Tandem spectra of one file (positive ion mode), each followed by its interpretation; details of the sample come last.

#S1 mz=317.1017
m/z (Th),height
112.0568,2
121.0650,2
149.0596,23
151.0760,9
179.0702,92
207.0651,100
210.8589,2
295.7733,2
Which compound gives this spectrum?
C17H17O6+; most likely C17H16O6 as [M+H]+. No structure assigned. Confidence 0.75. Eluted at 10.4 min.
Peak assignments: 149.0596: C9H9O2+; 151.0760: C9H11O2+; 179.0702: C10H11O3+; 207.0651: C11H11O4+

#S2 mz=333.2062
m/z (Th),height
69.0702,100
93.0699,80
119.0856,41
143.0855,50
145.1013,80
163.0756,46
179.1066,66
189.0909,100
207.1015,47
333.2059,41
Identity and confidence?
Ion formula C20H29O4+; adduct and structure open. Confidence 0.99. Eluted at 10.6 min.
Peak assignments: 69.0702: C5H9+; 93.0699: C7H9+; 119.0856: C9H11+; 143.0855: C11H11+; 145.1013: C11H13+; 163.0756: C10H11O2+; 179.1066: C11H15O2+; 189.0909: C12H13O2+; 207.1015: C12H15O3+; 333.2059: C20H29O4+ precursor

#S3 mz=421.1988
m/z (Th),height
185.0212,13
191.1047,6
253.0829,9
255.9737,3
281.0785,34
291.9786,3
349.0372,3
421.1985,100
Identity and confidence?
C24H30NaO5+; most likely C24H30O5 as [M+Na]+. No structure assigned. Confidence 0.99. Eluted at 10.6 min.
Peak assignments: 185.0212: C9H6NaO3+; 191.1047: C10H16NaO2+; 253.0829: C14H14NaO3+; 281.0785: C15H14NaO4+; 421.1985: C24H30NaO5+ precursor

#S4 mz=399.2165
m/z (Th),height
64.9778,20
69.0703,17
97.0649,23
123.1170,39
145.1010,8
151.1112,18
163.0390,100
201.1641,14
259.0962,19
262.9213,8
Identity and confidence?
Ion formula C24H31O5+; adduct and structure open. Confidence 0.99. Eluted at 10.6 min.
Peak assignments: 69.0703: C5H9+; 97.0649: C6H9O+; 123.1170: C9H15+; 145.1010: C11H13+; 151.1112: C10H15O+; 163.0390: C9H7O3+; 201.1641: C15H21+; 259.0962: C15H15O4+

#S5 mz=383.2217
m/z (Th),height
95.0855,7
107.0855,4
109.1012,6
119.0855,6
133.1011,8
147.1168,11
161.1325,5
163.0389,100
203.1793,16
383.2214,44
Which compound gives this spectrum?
7-[(6-hydroxy-5,5,8a-trimethyl-2-methylidene-3,4,4a,6,7,8-hexahydro-1H-naphthalen-1-yl)methoxy]chromen-2-one, C24H30O4, [M+H]+, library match (level 2). SMILES C=C1CCC2C(C)(C)C(O)CCC2(C)C1COc1ccc2ccc(=O)oc2c1 A positional isomer or stereoisomer could give the same spectrum. Eluted at 10.6 min.
Peak assignments: 95.0855: C7H11+; 107.0855: C8H11+; 109.1012: C8H13+; 119.0855: C9H11+; 133.1011: C10H13+; 147.1168: C11H15+; 161.1325: C12H17+; 163.0389: C9H7O3+; 203.1793: C15H23+; 383.2214: C24H31O4+ precursor

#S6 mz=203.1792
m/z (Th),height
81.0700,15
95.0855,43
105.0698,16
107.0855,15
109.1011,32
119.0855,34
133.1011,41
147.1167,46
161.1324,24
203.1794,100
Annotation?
Ion formula C15H23+; adduct and structure open. Confidence 1.00. Eluted at 10.7 min.
Peak assignments: 81.0700: C6H9+; 95.0855: C7H11+; 105.0698: C8H9+ (loss of C7H14); 107.0855: C8H11+ (loss of C7H12); 109.1011: C8H13+ (loss of C7H10); 119.0855: C9H11+ (loss of C6H12); 133.1011: C10H13+ (loss of C5H10); 147.1167: C11H15+ (loss of C4H8); 161.1324: C12H17+ (loss of C3H6); 203.1794: C15H23+ precursor

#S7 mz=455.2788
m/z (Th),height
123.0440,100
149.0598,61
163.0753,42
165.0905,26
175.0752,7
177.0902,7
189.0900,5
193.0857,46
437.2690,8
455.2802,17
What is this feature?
Ion formula C28H39O5+; adduct and structure open. Confidence 0.99. Eluted at 10.7 min.
Peak assignments: 123.0440: C7H7O2+; 149.0598: C9H9O2+; 163.0753: C10H11O2+; 165.0905: C10H13O2+; 175.0752: C11H11O2+; 177.0902: C11H13O2+; 189.0900: C12H13O2+; 193.0857: C11H13O3+; 437.2690: C28H37O4+ (loss of H2O); 455.2802: C28H39O5+ precursor

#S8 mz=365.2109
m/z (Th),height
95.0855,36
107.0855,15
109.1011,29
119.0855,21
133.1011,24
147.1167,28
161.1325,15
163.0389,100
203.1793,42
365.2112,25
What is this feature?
Ion formula C24H29O3+; adduct and structure open. Confidence 1.00. Eluted at 10.7 min.
Peak assignments: 95.0855: C7H11+; 107.0855: C8H11+; 109.1011: C8H13+; 119.0855: C9H11+; 133.1011: C10H13+; 147.1167: C11H15+; 161.1325: C12H17+; 163.0389: C9H7O3+; 203.1793: C15H23+; 365.2112: C24H29O3+ precursor

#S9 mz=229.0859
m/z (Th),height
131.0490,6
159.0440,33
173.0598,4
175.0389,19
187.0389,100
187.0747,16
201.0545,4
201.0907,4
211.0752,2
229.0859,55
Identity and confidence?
Ion formula C14H13O3+; adduct and structure open. Confidence 1.00. Eluted at 10.7 min.
Peak assignments: 131.0490: C9H7O+ (loss of C5H6O2); 159.0440: C10H7O2+ (loss of C4H6O); 175.0389: C10H7O3+ (loss of C4H6); 187.0389: C11H7O3+ (loss of C3H6); 187.0747: C12H11O2+ (loss of C2H2O); 201.0545: C12H9O3+ (loss of C2H4); 201.0907: C13H13O2+ (loss of CO); 229.0859: C14H13O3+ precursor

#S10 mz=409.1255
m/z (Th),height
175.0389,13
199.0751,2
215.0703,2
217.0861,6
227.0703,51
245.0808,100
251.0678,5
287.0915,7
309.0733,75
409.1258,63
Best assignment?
Level 2: (9-acetyloxy-8,8-dimethyl-2-oxo-9,10-dihydropyrano[2,3-f]chromen-10-yl) (Z)-2-methylbut-2-enoate | C21H22O7 | [M+Na]+ | CC(=CC)C(=O)OC1c2c(ccc3ccc(=O)oc23)OC(C)(C)C1OC(C)=O. Eluted at 10.7 min.
Peak assignments: 175.0389: C10H7O3+; 215.0703: C13H11O3+; 217.0861: C13H13O3+; 227.0703: C14H11O3+; 245.0808: C14H13O4+; 251.0678: C14H12NaO3+; 287.0915: C16H15O5+; 309.0733: C16H14NaO5+; 409.1258: C21H22NaO7+ precursor

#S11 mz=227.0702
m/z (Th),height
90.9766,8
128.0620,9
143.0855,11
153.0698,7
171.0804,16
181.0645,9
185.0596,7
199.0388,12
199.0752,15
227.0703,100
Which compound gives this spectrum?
Ion formula C14H11O3+; adduct and structure open. Confidence 1.00. Eluted at 10.8 min.
Peak assignments: 128.0620: C10H8+•; 143.0855: C11H11+ (loss of C3O3); 153.0698: C12H9+ (loss of C2H2O3); 171.0804: C12H11O+ (loss of C2O2); 181.0645: C13H9O+ (loss of CH2O2); 185.0596: C12H9O2+ (loss of C2H2O); 199.0388: C12H7O3+ (loss of C2H4); 199.0752: C13H11O2+ (loss of CO); 227.0703: C14H11O3+ precursor

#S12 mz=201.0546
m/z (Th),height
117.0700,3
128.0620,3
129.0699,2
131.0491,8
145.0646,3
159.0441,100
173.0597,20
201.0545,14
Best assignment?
Ion formula C12H9O3+; adduct and structure open. Confidence 0.99. Eluted at 10.8 min.
Peak assignments: 131.0491: C9H7O+ (loss of C3H2O2); 159.0441: C10H7O2+ (loss of C2H2O); 173.0597: C11H9O2+ (loss of CO); 201.0545: C12H9O3+ precursor

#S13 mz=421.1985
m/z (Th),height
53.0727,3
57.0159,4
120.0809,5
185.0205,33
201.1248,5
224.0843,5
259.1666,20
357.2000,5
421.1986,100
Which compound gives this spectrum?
Not annotated. Eluted at 10.9 min.

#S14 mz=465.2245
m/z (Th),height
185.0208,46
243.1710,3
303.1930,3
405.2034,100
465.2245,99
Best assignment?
C26H34NaO6+; most likely C26H34O6 as [M+Na]+. No structure assigned. Confidence 0.97. Eluted at 10.9 min.
Peak assignments: 185.0208: C9H6NaO3+; 405.2034: C24H30NaO4+ (loss of C2H4O2); 465.2245: C26H34NaO6+ precursor

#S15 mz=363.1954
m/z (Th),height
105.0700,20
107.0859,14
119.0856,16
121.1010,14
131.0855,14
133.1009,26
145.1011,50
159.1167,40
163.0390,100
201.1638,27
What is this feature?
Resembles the [M+H-H2O]+ spectrum of 7-[(6-hydroxy-5,5,8a-trimethyl-2-methylidene-3,4,4a,6,7,8-hexahydro-1H-naphthalen-1-yl)methoxy]chromen-2-one (C=C1CCC2C(C)(C)C(O)CCC2(C)C1COc1ccc2ccc(=O)oc2c1, m/z 365.2111); the precursor differs by -H2. Ion formula C24H27O3+. Treat the relationship as a lead only. Eluted at 10.9 min.
Peak assignments: 105.0700: C8H9+; 107.0859: C8H11+; 119.0856: C9H11+; 121.1010: C9H13+; 131.0855: C10H11+; 133.1009: C10H13+; 145.1011: C11H13+; 159.1167: C12H15+; 163.0390: C9H7O3+; 201.1638: C15H21+

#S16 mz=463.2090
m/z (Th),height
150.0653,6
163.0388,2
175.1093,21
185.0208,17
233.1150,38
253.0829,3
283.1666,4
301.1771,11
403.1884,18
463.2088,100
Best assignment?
C26H32NaO6+; most likely C26H32O6 as [M+Na]+. No structure assigned. Confidence 0.97. Eluted at 10.9 min.
Peak assignments: 163.0388: C9H7O3+; 175.1093: C10H16NaO+; 185.0208: C9H6NaO3+; 233.1150: C12H18NaO3+; 253.0829: C14H14NaO3+; 283.1666: C17H24NaO2+; 301.1771: C17H26NaO3+; 403.1884: C24H28NaO4+ (loss of C2H4O2); 463.2088: C26H32NaO6+ precursor

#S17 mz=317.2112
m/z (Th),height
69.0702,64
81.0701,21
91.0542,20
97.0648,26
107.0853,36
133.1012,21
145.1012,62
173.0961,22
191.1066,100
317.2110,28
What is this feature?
Ion formula C20H29O3+; adduct and structure open. Confidence 1.00. Eluted at 11.0 min.
Peak assignments: 69.0702: C5H9+; 81.0701: C6H9+; 91.0542: C7H7+; 97.0648: C6H9O+; 107.0853: C8H11+; 133.1012: C10H13+; 145.1012: C11H13+; 173.0961: C12H13O+; 191.1066: C12H15O2+; 317.2110: C20H29O3+ precursor
Chance of each structure for C20H28O3 [M+H]+: CC(C)=CCC(=O)C(C)=CCCC(C)=CCCC1=CC(=O)OC1 (in silico) (0.12); hydroxyretinoate, CC(C=CC1=C(C)C(O)CCC1(C)C)=CC=CC(C)=CC(=O)O (0.06); none of these (0.82)

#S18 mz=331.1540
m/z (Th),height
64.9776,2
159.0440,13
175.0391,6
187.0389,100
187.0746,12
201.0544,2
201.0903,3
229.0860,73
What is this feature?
Ion formula C19H23O5+; adduct and structure open. Confidence 1.00. Eluted at 11.0 min.
Peak assignments: 159.0440: C10H7O2+; 175.0391: C10H7O3+; 187.0389: C11H7O3+; 187.0746: C12H11O2+; 229.0860: C14H13O3+

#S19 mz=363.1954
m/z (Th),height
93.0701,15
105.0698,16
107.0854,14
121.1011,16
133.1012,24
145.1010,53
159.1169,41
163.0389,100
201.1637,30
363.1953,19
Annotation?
Level 3: related to the [M+H-H2O]+ ion of 7-[(6-hydroxy-5,5,8a-trimethyl-2-methylidene-3,4,4a,6,7,8-hexahydro-1H-naphthalen-1-yl)methoxy]chromen-2-one, C=C1CCC2C(C)(C)C(O)CCC2(C)C1COc1ccc2ccc(=O)oc2c1, with -H2 (-2.0157 Da). That gives C24H27O3+. The scaffold is a hypothesis. Eluted at 11.3 min.
Peak assignments: 93.0701: C7H9+; 105.0698: C8H9+; 107.0854: C8H11+; 121.1011: C9H13+; 133.1012: C10H13+; 145.1010: C11H13+; 159.1169: C12H15+; 163.0389: C9H7O3+; 201.1637: C15H21+; 363.1953: C24H27O3+ precursor

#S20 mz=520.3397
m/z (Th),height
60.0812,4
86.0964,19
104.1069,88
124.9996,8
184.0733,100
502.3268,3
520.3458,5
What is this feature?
Fragments are those of a lysophosphatidylcholine. Mass fits LPC 18:2, C26H50NO7P, as [M+H]+. Double-bond position and branching are not determined. Eluted at 11.3 min.
Peak assignments: 60.0812: C3H10N+; 86.0964: C5H12N+; 104.1069: C5H14NO+; 124.9996: C2H6O4P+; 184.0733: C5H15NO4P+; 520.3458: C26H51NO7P+ precursor

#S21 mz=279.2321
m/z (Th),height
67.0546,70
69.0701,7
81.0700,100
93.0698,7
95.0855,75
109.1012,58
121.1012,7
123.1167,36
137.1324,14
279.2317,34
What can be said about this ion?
Ion formula C18H31O2+; adduct and structure open. Confidence 1.00. Eluted at 11.4 min.
Peak assignments: 67.0546: C5H7+; 69.0701: C5H9+; 81.0700: C6H9+; 93.0698: C7H9+; 95.0855: C7H11+; 109.1012: C8H13+; 121.1012: C9H13+; 123.1167: C9H15+; 137.1324: C10H17+; 279.2317: C18H31O2+ precursor

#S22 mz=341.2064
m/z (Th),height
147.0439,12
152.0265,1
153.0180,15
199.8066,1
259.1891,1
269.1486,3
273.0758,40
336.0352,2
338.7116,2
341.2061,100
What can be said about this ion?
No confident match or formula. Eluted at 11.4 min.

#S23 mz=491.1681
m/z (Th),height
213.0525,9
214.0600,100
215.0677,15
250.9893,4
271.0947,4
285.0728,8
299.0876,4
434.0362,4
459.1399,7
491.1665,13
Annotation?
Unknown. Eluted at 11.6 min.

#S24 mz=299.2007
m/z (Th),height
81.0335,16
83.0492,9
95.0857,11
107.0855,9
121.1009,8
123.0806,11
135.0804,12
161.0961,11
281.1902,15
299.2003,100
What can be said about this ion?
Ion formula C20H27O2+; adduct and structure open. Confidence 1.00. Eluted at 11.7 min.
Peak assignments: 81.0335: C5H5O+; 83.0492: C5H7O+; 95.0857: C7H11+; 107.0855: C8H11+; 121.1009: C9H13+; 123.0806: C8H11O+; 135.0804: C9H11O+; 161.0961: C11H13O+; 281.1902: C20H25O+ (loss of H2O); 299.2003: C20H27O2+ precursor

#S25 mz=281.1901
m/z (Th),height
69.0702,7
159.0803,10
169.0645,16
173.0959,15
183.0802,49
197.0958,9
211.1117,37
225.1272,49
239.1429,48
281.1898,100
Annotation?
Ion formula C20H25O+; adduct and structure open. Confidence 0.99. May be an in-source fragment of S24. Eluted at 11.7 min.
Peak assignments: 69.0702: C5H9+; 159.0803: C11H11O+; 169.0645: C12H9O+; 173.0959: C12H13O+; 183.0802: C13H11O+ (loss of C7H14); 197.0958: C14H13O+ (loss of C6H12); 211.1117: C15H15O+ (loss of C5H10); 225.1272: C16H17O+ (loss of C4H8); 239.1429: C17H19O+ (loss of C3H6); 281.1898: C20H25O+ precursor

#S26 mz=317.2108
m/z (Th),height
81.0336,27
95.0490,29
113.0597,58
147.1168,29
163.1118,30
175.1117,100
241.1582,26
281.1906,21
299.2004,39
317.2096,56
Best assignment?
Ion formula C20H29O3+; adduct and structure open. Confidence 0.99. Eluted at 11.7 min.
Peak assignments: 81.0336: C5H5O+; 95.0490: C6H7O+; 113.0597: C6H9O2+; 147.1168: C11H15+; 163.1118: C11H15O+; 175.1117: C12H15O+; 241.1582: C17H21O+ (loss of C3H8O2); 281.1906: C20H25O+ (loss of 2 H2O); 299.2004: C20H27O2+ (loss of H2O); 317.2096: C20H29O3+ precursor

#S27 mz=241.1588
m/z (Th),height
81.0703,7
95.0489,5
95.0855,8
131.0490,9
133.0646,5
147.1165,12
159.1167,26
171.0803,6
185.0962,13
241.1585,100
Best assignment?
Ion formula C17H21O+; adduct and structure open. Confidence 0.98. Co-elutes with S26, which gives this ion as a fragment: possibly formed in the source. Eluted at 11.7 min.
Peak assignments: 81.0703: C6H9+; 95.0489: C6H7O+; 95.0855: C7H11+; 131.0490: C9H7O+; 133.0646: C9H9O+; 147.1165: C11H15+ (loss of C6H6O); 159.1167: C12H15+ (loss of C5H6O); 171.0803: C12H11O+ (loss of C5H10); 185.0962: C13H13O+ (loss of C4H8); 241.1585: C17H21O+ precursor

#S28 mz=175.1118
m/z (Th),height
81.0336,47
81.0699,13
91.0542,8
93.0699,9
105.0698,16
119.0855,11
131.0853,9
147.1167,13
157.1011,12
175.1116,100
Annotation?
Ion formula C12H15O+; adduct and structure open. Confidence 1.00. Eluted at 11.7 min.
Peak assignments: 81.0336: C5H5O+ (loss of C7H10); 81.0699: C6H9+ (loss of C6H6O); 91.0542: C7H7+ (loss of C5H8O); 93.0699: C7H9+ (loss of C5H6O); 105.0698: C8H9+ (loss of C4H6O); 119.0855: C9H11+ (loss of C3H4O); 131.0853: C10H11+ (loss of C2H4O); 147.1167: C11H15+ (loss of CO); 157.1011: C12H13+ (loss of H2O); 175.1116: C12H15O+ precursor

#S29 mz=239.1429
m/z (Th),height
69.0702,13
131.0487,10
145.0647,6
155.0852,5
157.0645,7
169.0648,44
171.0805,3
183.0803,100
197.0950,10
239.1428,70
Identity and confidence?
Ion formula C17H19O+; adduct and structure open. Confidence 0.99. Possibly an in-source product of S25. Eluted at 11.7 min.
Peak assignments: 69.0702: C5H9+; 131.0487: C9H7O+; 145.0647: C10H9O+ (loss of C7H10); 155.0852: C12H11+ (loss of C5H8O); 157.0645: C11H9O+ (loss of C6H10); 169.0648: C12H9O+ (loss of C5H10); 183.0803: C13H11O+ (loss of C4H8); 239.1428: C17H19O+ precursor

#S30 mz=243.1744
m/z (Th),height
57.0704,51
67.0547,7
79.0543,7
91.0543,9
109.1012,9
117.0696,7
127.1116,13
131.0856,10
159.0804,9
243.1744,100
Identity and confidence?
Ion formula C17H23O+; adduct and structure open. Confidence 1.00. Eluted at 11.8 min.
Peak assignments: 57.0704: C4H9+; 67.0547: C5H7+; 79.0543: C6H7+; 91.0543: C7H7+; 109.1012: C8H13+; 117.0696: C9H9+; 127.1116: C8H15O+; 131.0856: C10H11+; 159.0804: C11H11O+ (loss of C6H12); 243.1744: C17H23O+ precursor

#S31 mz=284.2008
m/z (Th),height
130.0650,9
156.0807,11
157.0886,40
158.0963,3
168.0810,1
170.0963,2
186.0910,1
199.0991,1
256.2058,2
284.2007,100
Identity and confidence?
C19H26NO+; most likely C19H25NO as [M+H]+. No structure assigned. Confidence 0.93. Eluted at 11.8 min.
Peak assignments: 130.0650: C9H8N+; 156.0807: C11H10N+; 157.0886: C11H11N+•; 158.0963: C11H12N+; 170.0963: C12H12N+; 256.2058: C18H26N+ (loss of CO); 284.2007: C19H26NO+ precursor

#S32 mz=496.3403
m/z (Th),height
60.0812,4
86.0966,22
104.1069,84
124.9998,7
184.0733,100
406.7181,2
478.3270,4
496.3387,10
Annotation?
Level 3: LPC 16:0 | C24H50NO7P | [M+H]+. The spectrum gives chain length, not branching or attachment site. Eluted at 12.0 min.
Peak assignments: 60.0812: C3H10N+; 86.0966: C5H12N+; 104.1069: C5H14NO+; 124.9998: C2H6O4P+; 184.0733: C5H15NO4P+; 496.3387: C24H51NO7P+ precursor

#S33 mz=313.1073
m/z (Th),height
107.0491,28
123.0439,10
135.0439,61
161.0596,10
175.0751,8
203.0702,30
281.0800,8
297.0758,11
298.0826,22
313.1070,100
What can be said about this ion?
Ion formula C18H17O5+; adduct and structure open. Confidence 0.95. Eluted at 12.0 min.
Peak assignments: 107.0491: C7H7O+; 123.0439: C7H7O2+; 135.0439: C8H7O2+; 161.0596: C10H9O2+; 175.0751: C11H11O2+; 203.0702: C12H11O3+; 281.0800: C17H13O4+ (loss of CH4O); 297.0758: C17H13O5+ (loss of CH4); 298.0826: C17H14O5+•; 313.1070: C18H17O5+ precursor

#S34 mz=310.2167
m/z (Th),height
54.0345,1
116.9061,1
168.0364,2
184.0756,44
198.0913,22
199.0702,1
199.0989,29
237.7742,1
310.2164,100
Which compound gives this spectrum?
Formula C21H27NO ([M+H]+), rings plus double bonds: 9. No structure assigned. Eluted at 12.0 min.
Peak assignments: 184.0756: C12H10NO+; 198.0913: C13H12NO+; 199.0989: C13H13NO+•; 310.2164: C21H28NO+ precursor

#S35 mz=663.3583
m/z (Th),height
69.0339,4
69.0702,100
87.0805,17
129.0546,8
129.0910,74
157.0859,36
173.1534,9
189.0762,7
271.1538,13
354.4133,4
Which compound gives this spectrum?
Ion formula C32H55O14+; adduct and structure open. Likely class: Peptidomimetics. Confidence 0.98. Eluted at 12.0 min.
Peak assignments: 69.0702: C5H9+; 87.0805: C5H11O+; 129.0546: C6H9O3+; 129.0910: C7H13O2+; 157.0859: C8H13O3+; 173.1534: C10H21O2+; 189.0762: C8H13O5+; 271.1538: C14H23O5+
Chance of each structure for C32H56O15 [M+H-H2O]+: CCC(C)C(OC(C)=O)C(=O)OC(C(=O)OC(C(=O)OC(C(=O)OCC(O)C(O)C(O)C(O)CO)C(C)CC)C(C)CC)C(C)CC (0.26); none of these (0.74)

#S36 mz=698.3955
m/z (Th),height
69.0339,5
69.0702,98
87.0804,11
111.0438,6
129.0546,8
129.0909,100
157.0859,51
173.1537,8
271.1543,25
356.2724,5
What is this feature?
C32H56O15, [M+NH4]+, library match (level 2). SMILES CCC(C)C(OC(=O)C(OC(=O)C(OC(C)=O)C(C)CC)C(C)CC)C(=O)OC(C(=O)OCC(O)C(O)C(O)C(O)CO)C(C)CC. Eluted at 12.0 min.
Peak assignments: 69.0339: C4H5O+; 69.0702: C5H9+; 87.0804: C5H11O+; 111.0438: C6H7O2+; 129.0546: C6H9O3+; 129.0909: C7H13O2+; 157.0859: C8H13O3+; 173.1537: C10H21O2+; 271.1543: C14H23O5+

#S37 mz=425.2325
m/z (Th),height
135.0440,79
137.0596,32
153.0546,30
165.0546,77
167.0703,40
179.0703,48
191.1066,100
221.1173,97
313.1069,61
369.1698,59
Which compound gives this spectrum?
Level 2: Licoricidin | C26H32O5 | [M+H]+ | COc1c(CC=C(C)C)c(O)cc2c1CC(c1ccc(O)c(CC=C(C)C)c1O)CO2 No standard was run, so an isomer is possible. Eluted at 12.2 min.
Peak assignments: 135.0440: C8H7O2+; 137.0596: C8H9O2+; 153.0546: C8H9O3+; 165.0546: C9H9O3+; 167.0703: C9H11O3+; 179.0703: C10H11O3+; 191.1066: C12H15O2+; 221.1173: C13H17O3+; 313.1069: C18H17O5+; 369.1698: C22H25O5+ (loss of C4H8)

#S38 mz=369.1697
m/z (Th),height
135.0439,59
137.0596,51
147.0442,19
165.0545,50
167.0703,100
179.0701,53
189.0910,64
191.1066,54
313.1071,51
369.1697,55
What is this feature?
Level 3: related to the [M+H]+ ion of Licoricidin, COc1c(CC=C(C)C)c(O)cc2c1CC(c1ccc(O)c(CC=C(C)C)c1O)CO2, with -C4H8 (-56.0626 Da). So [M+H]+ of C22H24O5. The formula is firmer than the structure. May be an in-source fragment of S37. Eluted at 12.2 min.
Peak assignments: 135.0439: C8H7O2+; 137.0596: C8H9O2+; 147.0442: C9H7O2+; 165.0545: C9H9O3+; 167.0703: C9H11O3+; 179.0701: C10H11O3+; 189.0910: C12H13O2+; 191.1066: C12H15O2+; 313.1071: C18H17O5+ (loss of C4H8); 369.1697: C22H25O5+ precursor

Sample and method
MS platform: Q Exactive
Preparation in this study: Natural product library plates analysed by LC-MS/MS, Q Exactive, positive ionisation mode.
Sample metadata: method: Q Exactive, positive mode; material: natural product library plate
Project: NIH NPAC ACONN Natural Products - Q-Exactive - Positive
Keywords: Natural Products
